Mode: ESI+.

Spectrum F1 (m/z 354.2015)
**STRONG, over 20%** 191.118 [C11H15N2O+] 291.170 [C16H23N2O3+ (loss of CH5NO2)] 354.202 [C17H28N3O5+ (precursor)]
**MEDIUM, 5 to 20%** 55.055 [C4H7+] 84.081 [C5H10N+] 125.071 [C6H9N2O+] 163.086 [C9H11N2O+] 309.181 [C16H25N2O4+ (loss of CH3NO)]
**WEAK, up to 5%** 263.139 [C14H19N2O3+ (loss of C3H9NO2)]
What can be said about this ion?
Tentative composition C17H28N3O5+. Retention 2.2 min.

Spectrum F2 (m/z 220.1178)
**STRONG, over 20%** 90.055 [C3H8NO2+] 184.097 [C9H14NO3+ (loss of 2 H2O)] 202.107 [C9H16NO4+ (loss of H2O)] 220.117 [C9H18NO5+ (precursor)]
**MEDIUM, 5 to 20%** 57.070 [C4H9+] 67.054 [C5H7+] 69.070 [C5H9+] 70.029 [C3H4NO+] 72.044 [C3H6NO+] 85.065 [C5H9O+] 95.049 [C6H7O+] 98.024 [C4H4NO2+] 103.075 [C5H11O2+ from *C(O)C(C)(C)CO] 116.034 [C4H6NO3+ from *C(=O)NCCC(=O)O] 124.076 [C7H10NO+ (loss of C2H8O4)] 142.086 [C7H12NO2+ (loss of C2H6O3)]
**WEAK, up to 5%** 59.049 [C3H7O+] 73.028 [C3H5O2+]
What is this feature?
C9H17NO5, seen as [M+H]+. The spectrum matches pantothenic acid, CC(C)(CO)C(O)C(=O)NCCC(=O)O (MSI level 2). Retention 2.3 min.

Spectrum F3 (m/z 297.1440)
**STRONG, over 20%** 126.055 [C6H8NO2+] 192.101 [C11H14NO2+] 297.144 [C14H21N2O5+ (precursor)]
**MEDIUM, 5 to 20%** 84.081 [C5H10N+] 86.096 [C5H12N+] 164.070 [C9H10NO2+] 194.117 [C11H16NO2+] 210.112 [C11H16NO3+ (loss of C3H5NO2)] 255.133 [C12H19N2O4+ (loss of C2H2O)]
**WEAK, up to 5%** 69.070 [C5H9+] 138.055 [C7H8NO2+] 211.144 [C11H19N2O2+ (loss of C3H2O3)] 253.154 [C13H21N2O3+ (loss of CO2)]
Best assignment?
Likely formula C14H20N2O5 ([M+H]+, ion C14H21N2O5+). Retention 2.4 min.
Candidates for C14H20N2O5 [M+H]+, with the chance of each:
CC(=O)NC(CCCCn1cc(O)c(=O)cc1C)C(=O)O (in silico), p=0.07
CC(=O)NC(CCCCn1ccc(=O)c(O)c1C)C(=O)O (in silico), p=0.05
CC(=O)NC(CCCCNCC(=O)c1ccco1)C(=O)O (in silico), p=0.04
none of these, p=0.84

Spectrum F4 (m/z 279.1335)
**STRONG, over 20%** 70.065 [C4H8N+] 116.070 [C5H10NO2+] 136.076 [C8H10NO+] 149.023 [C8H5O3+] 279.133 [C14H19N2O4+ (precursor)]
**MEDIUM, 5 to 20%** 114.055 [C5H8NO2+] 119.049 [C8H7O+] 124.087 146.060 204.043
**WEAK, up to 5%** 67.054 81.070 91.062 91.067 92.049 105.070 120.081 162.936 255.882
What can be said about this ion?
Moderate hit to tyrosyl-proline, NC(Cc1ccc(O)cc1)C(=O)N1CCCC1C(=O)O; C14H18N2O4 as [M+H]+. The formula is firmer than the structure. Retention 2.5 min.

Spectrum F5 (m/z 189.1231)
**STRONG, over 20%** 86.096 [C5H12N+] 132.102 [C6H14NO2+ (loss of C2H3NO)] 143.118 [C7H15N2O+ (loss of CH2O2)]
**MEDIUM, 5 to 20%** 119.068 147.063
**WEAK, up to 5%** 118.065 [C8H8N+ (loss of H9NO3)] 129.054 146.060
What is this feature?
Likely formula C8H16N2O3 ([M+H]+, ion C8H17N2O3+). Retention 2.5 min.
Candidates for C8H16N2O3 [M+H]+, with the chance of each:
Gly-Ile, CCC(C)C(NC(=O)CN)C(=O)O, p=0.15
Gly-Leu, CC(C)CC(NC(=O)CN)C(=O)O, p=0.12
none of these, p=0.73

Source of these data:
Species: Mus musculus
Mass spectrometer: Q Exactive
Preparation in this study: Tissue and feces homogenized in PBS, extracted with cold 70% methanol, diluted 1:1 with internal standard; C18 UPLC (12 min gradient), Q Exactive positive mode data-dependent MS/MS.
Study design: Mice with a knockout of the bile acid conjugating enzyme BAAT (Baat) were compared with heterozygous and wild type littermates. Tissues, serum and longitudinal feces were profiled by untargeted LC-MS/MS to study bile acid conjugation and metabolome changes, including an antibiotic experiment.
Run details: extract: 70% methanol; material: feces
Title: BAAT knockout mouse metabolome
MassIVE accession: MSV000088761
